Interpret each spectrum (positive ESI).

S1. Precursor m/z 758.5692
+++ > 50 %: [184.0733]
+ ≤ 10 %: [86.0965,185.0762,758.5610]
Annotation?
C42H81NO8P+; most likely C42H80NO8P as [M+H]+. No structure assigned. Estimated probability 0.94.
Fragment ions: m/z 184.0733 C5H15NO4P+ | m/z 758.5610 C42H81NO8P+ precursor

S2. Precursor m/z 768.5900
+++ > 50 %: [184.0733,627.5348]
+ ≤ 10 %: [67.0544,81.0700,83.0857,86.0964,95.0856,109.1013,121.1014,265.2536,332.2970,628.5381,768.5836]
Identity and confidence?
Lipid: PC O-36:4 (C44H82NO7P, [M+H]+). Only the total of carbons and double bonds is known.
Fragment ions: m/z 184.0733 C5H15NO4P+ | m/z 627.5348 C41H71O4+ | m/z 768.5836 C44H83NO7P+ precursor

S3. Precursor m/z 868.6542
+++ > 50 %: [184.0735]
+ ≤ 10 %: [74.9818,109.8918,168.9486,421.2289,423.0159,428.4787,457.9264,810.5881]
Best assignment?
Not annotated.

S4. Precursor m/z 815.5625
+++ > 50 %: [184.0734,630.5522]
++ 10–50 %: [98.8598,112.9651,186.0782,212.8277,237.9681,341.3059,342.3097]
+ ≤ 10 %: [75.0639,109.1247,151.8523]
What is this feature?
Not annotated.

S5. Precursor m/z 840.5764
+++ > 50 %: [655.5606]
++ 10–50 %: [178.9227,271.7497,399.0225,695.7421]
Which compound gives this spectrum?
Composition C46H83NO10P+; not identified further. Estimated probability 0.91.

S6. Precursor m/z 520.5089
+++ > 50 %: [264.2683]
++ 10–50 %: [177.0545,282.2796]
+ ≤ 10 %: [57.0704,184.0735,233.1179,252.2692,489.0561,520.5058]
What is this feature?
Level 3: Cer 18:1;O2/16:0 | C34H67NO3 | [M+H-H2O]+.
Fragment ions: m/z 264.2683 C18H34N+ | m/z 282.2796 C18H36NO+ | m/z 520.5058 C34H66NO2+ precursor

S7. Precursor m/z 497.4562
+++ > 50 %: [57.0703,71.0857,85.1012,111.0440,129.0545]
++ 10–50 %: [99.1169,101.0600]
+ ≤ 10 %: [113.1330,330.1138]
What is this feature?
Composition C31H61O4+; not identified further. Likely class: Fatty Acyls. Estimated probability 0.99.
Fragment ions: m/z 57.0703 C4H9+ | m/z 71.0857 C5H11+ | m/z 85.1012 C6H13+ | m/z 99.1169 C7H15+ | m/z 101.0600 C5H9O2+ | m/z 111.0440 C6H7O2+ | m/z 113.1330 C8H17+ | m/z 129.0545 C6H9O3+

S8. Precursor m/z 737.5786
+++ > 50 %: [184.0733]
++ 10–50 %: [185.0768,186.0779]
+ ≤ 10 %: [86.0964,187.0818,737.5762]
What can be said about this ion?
No annotation.

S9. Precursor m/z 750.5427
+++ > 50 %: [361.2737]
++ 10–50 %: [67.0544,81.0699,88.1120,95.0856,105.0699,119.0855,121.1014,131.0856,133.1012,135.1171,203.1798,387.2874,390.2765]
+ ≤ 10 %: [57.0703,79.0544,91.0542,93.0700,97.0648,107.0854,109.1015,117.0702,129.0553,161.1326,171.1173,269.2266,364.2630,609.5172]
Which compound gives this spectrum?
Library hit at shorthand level: PE O-38:6 | C43H76NO7P | [M+H]+.
Fragment ions: m/z 67.0544 C5H7+ | m/z 79.0544 C6H7+ | m/z 81.0699 C6H9+ | m/z 91.0542 C7H7+ | m/z 93.0700 C7H9+ | m/z 95.0856 C7H11+ | m/z 97.0648 C6H9O+ | m/z 105.0699 C8H9+ | m/z 107.0854 C8H11+ | m/z 109.1015 C8H13+ | m/z 117.0702 C9H9+ | m/z 119.0855 C9H11+ | m/z 121.1014 C9H13+ | m/z 129.0553 C6H9O3+ | m/z 131.0856 C10H11+ | m/z 133.1012 C10H13+ | m/z 135.1171 C10H15+ | m/z 161.1326 C12H17+ | m/z 203.1798 C15H23+ | m/z 269.2266 C20H29+ | m/z 361.2737 C23H37O3+ | m/z 390.2765 C20H41NO4P+

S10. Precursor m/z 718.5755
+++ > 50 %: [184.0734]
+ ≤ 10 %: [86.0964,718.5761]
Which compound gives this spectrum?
C40H81NO7P+; most likely C40H80NO7P as [M+H]+. No structure assigned. Likely class: Glycerophospholipids. Estimated probability 0.97.
Fragment ions: m/z 184.0734 C5H15NO4P+ | m/z 718.5761 C40H81NO7P+ precursor

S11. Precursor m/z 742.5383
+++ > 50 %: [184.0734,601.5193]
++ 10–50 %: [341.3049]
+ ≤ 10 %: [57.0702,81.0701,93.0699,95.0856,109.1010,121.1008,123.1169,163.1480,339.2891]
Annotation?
Composition C41H77NO8P+; not identified further. Estimated probability 1.00.
Fragment ions: m/z 81.0701 C6H9+ | m/z 93.0699 C7H9+ | m/z 95.0856 C7H11+ | m/z 109.1010 C8H13+ | m/z 163.1480 C12H19+ | m/z 184.0734 C5H15NO4P+ | m/z 339.2891 C21H39O3+ | m/z 341.3049 C21H41O3+ | m/z 601.5193 C39H69O4+

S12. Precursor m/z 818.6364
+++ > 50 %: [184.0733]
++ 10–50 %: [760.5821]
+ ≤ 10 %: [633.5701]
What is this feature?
No annotation.

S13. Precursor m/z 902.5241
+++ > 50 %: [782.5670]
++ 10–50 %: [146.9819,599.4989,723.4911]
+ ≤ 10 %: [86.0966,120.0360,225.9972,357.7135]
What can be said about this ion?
Not annotated.

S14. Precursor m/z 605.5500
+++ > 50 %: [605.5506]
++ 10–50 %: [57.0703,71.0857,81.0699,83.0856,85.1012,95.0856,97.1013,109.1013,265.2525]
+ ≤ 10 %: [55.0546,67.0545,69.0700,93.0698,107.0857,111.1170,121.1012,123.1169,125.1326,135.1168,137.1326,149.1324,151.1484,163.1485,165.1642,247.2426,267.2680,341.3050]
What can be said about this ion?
Composition C39H73O4+; not identified further. Likely class: Glycerolipids. Estimated probability 1.00.
Fragment ions: m/z 55.0546 C4H7+ | m/z 57.0703 C4H9+ | m/z 67.0545 C5H7+ | m/z 69.0700 C5H9+ | m/z 71.0857 C5H11+ | m/z 81.0699 C6H9+ | m/z 83.0856 C6H11+ | m/z 85.1012 C6H13+ | m/z 93.0698 C7H9+ | m/z 95.0856 C7H11+ | m/z 97.1013 C7H13+ | m/z 107.0857 C8H11+ | m/z 109.1013 C8H13+ | m/z 111.1170 C8H15+ | m/z 121.1012 C9H13+ | m/z 123.1169 C9H15+ | m/z 125.1326 C9H17+ | m/z 135.1168 C10H15+ | m/z 137.1326 C10H17+ | m/z 149.1324 C11H17+ | m/z 151.1484 C11H19+ | m/z 163.1485 C12H19+ | m/z 165.1642 C12H21+ | m/z 247.2426 C18H31+ | m/z 265.2525 C18H33O+ | m/z 267.2680 C18H35O+ | m/z 341.3050 C21H41O3+ | m/z 605.5506 C39H73O4+ precursor

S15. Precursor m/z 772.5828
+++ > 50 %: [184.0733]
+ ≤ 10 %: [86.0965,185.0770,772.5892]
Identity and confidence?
C43H83NO8P+; most likely C43H82NO8P as [M+H]+. No structure assigned. Estimated probability 0.99.
Fragment ions: m/z 184.0733 C5H15NO4P+ | m/z 772.5892 C43H83NO8P+ precursor

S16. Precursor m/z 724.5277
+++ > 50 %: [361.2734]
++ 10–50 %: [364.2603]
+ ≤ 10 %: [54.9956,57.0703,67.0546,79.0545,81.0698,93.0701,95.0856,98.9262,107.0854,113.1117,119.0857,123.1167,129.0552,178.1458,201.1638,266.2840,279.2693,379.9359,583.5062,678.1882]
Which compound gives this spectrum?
Composition C41H75NO7P+; not identified further. Estimated probability 1.00.
Fragment ions: m/z 67.0546 C5H7+ | m/z 95.0856 C7H11+ | m/z 279.2693 C19H35O+ | m/z 361.2734 C23H37O3+ | m/z 364.2603 C18H39NO4P+

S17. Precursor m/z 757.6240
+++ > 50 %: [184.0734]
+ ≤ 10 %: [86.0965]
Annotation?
[M+H]+ of SM 38:2;O2, C43H85N2O6P. Estimated probability 1.00.
Fragment ions: m/z 184.0734 C5H15NO4P+

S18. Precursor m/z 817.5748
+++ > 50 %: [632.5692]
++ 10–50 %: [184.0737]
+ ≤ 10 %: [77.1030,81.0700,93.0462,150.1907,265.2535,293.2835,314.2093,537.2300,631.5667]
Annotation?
Unknown.

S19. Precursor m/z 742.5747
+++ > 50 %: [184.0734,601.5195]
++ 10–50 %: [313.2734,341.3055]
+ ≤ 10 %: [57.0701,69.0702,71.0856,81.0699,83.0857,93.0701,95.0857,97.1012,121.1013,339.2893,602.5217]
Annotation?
Level 3: PC O-34:3 | C42H80NO7P | [M+H]+. Sum composition; the individual chains are not resolved.
Fragment ions: m/z 81.0699 C6H9+ | m/z 93.0701 C7H9+ | m/z 184.0734 C5H15NO4P+ | m/z 313.2734 C19H37O3+ | m/z 339.2893 C21H39O3+ | m/z 341.3055 C21H41O3+ | m/z 601.5195 C39H69O4+

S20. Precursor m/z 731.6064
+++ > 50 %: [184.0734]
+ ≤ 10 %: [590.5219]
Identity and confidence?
Composition C41H84N2O6P+; not identified further. Estimated probability 1.00.
Fragment ions: m/z 184.0734 C5H15NO4P+

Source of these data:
Organism: Homo sapiens
Instrument: Thermo Q Exactive Orbitrap
Preparation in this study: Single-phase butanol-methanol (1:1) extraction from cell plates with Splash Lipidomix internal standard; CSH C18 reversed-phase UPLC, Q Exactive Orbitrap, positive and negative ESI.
Extract: butanol-methanol (1:1)
Material: LNCaP AI cells
Method: positive polarity, reversed-phase C18
Strain: LNCaP AI
Sample: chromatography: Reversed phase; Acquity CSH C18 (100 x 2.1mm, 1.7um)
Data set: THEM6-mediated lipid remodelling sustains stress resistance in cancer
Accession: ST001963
